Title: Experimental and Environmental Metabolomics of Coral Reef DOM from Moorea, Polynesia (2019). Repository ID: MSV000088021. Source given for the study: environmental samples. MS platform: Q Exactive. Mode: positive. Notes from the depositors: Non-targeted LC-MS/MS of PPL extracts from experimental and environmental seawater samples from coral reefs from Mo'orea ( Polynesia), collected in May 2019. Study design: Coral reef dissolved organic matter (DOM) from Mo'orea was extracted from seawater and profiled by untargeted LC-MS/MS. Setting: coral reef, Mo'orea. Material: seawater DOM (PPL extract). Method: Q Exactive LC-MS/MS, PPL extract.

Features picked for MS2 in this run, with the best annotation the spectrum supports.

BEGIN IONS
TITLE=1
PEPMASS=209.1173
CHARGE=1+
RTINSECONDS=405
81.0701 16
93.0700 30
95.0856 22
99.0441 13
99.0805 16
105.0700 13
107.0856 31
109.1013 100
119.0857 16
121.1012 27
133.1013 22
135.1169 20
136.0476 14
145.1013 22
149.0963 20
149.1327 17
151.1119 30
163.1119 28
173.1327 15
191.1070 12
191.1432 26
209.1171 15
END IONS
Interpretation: The ion is C12H17O3+. Confidence 1.00.
Fragment ions: m/z 81.0701 C6H9+; m/z 93.0700 C7H9+; m/z 95.0856 C7H11+; m/z 99.0441 C5H7O2+; m/z 99.0805 C6H11O+; m/z 105.0700 C8H9+; m/z 107.0856 C8H11+; m/z 109.1013 C8H13+; m/z 119.0857 C9H11+ (C3H6O3 lost); m/z 121.1012 C9H13+ (C3H4O3 lost); m/z 133.1013 C10H13+ (C2H4O3 lost); m/z 135.1169 C10H15+ (C2H2O3 lost); m/z 145.1013 C11H13+ (CH2O2 + H2O lost); m/z 149.0963 C10H13O+ (C2H4O2 lost); m/z 151.1119 C10H15O+ (C2H2O2 lost); m/z 163.1119 C11H15O+ (CH2O2 lost); m/z 191.1070 C12H15O2+ (H2O lost); m/z 209.1171 precursor

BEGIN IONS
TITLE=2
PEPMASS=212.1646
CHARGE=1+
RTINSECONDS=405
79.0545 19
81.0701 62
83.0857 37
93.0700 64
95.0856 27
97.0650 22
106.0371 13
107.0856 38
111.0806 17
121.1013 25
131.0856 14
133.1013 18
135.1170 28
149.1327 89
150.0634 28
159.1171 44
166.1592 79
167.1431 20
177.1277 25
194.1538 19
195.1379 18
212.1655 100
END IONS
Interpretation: The ion is C12H22NO2+. Confidence 1.00.
Fragment ions: m/z 79.0545 C6H7+; m/z 81.0701 C6H9+; m/z 83.0857 C6H11+; m/z 93.0700 C7H9+; m/z 95.0856 C7H11+; m/z 97.0650 C6H9O+; m/z 107.0856 C8H11+; m/z 111.0806 C7H11O+; m/z 121.1013 C9H13+ (C3H9NO2 lost); m/z 131.0856 C10H11+ (C2H11NO2 lost); m/z 133.1013 C10H13+ (C2H9NO2 lost); m/z 135.1170 C10H15+ (C2H7NO2 lost); m/z 149.1327 C11H17+ (CH5NO2 lost); m/z 159.1171 C12H15+ (2 H2O + NH3 lost); m/z 166.1592 C11H20N+ (CH2O2 lost); m/z 167.1431 C11H19O+ (CH3NO lost); m/z 177.1277 C12H17O+ (H2O + NH3 lost); m/z 194.1538 C12H20NO+ (H2O lost); m/z 195.1379 C12H19O2+ (NH3 lost); m/z 212.1655 precursor

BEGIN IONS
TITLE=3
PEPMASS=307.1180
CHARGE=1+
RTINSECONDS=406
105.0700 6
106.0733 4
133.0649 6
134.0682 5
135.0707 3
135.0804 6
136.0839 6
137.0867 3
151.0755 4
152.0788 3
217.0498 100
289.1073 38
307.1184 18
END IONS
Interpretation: C16H19O6+; most likely C16H18O6 as [M+H]+. No structure assigned. Confidence 0.92.
Fragment ions: m/z 105.0700 C8H9+; m/z 133.0649 C9H9O+; m/z 135.0804 C9H11O+; m/z 217.0498 C12H9O4+ (C4H10O2 lost); m/z 289.1073 C16H17O5+ (H2O lost); m/z 307.1184 precursor

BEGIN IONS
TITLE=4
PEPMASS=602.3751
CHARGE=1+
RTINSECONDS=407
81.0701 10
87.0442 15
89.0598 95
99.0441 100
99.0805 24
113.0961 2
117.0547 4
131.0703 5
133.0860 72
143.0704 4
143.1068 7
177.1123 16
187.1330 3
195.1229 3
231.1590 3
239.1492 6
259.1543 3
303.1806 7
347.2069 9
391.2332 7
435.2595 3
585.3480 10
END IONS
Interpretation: C27H56NO13+; most likely C27H52O13 as [M+NH4]+. No structure assigned. Confidence 1.00.
Fragment ions: m/z 81.0701 C6H9+; m/z 87.0442 C4H7O2+; m/z 89.0598 C4H9O2+; m/z 99.0441 C5H7O2+; m/z 99.0805 C6H11O+; m/z 131.0703 C6H11O3+; m/z 133.0860 C6H13O3+; m/z 143.1068 C8H15O2+; m/z 177.1123 C8H17O4+; m/z 239.1492 C10H23O6+; m/z 303.1806 C15H27O6+; m/z 585.3480 C27H53O13+ (NH3 lost)

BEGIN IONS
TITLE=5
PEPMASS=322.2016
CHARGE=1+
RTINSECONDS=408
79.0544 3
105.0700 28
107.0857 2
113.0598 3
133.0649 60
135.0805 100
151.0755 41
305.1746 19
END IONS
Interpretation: The ion is C18H28NO4+. Confidence 1.00.
Fragment ions: m/z 105.0700 C8H9+; m/z 133.0649 C9H9O+; m/z 135.0805 C9H11O+; m/z 151.0755 C9H11O2+; m/z 305.1746 C18H25O4+ (NH3 lost)
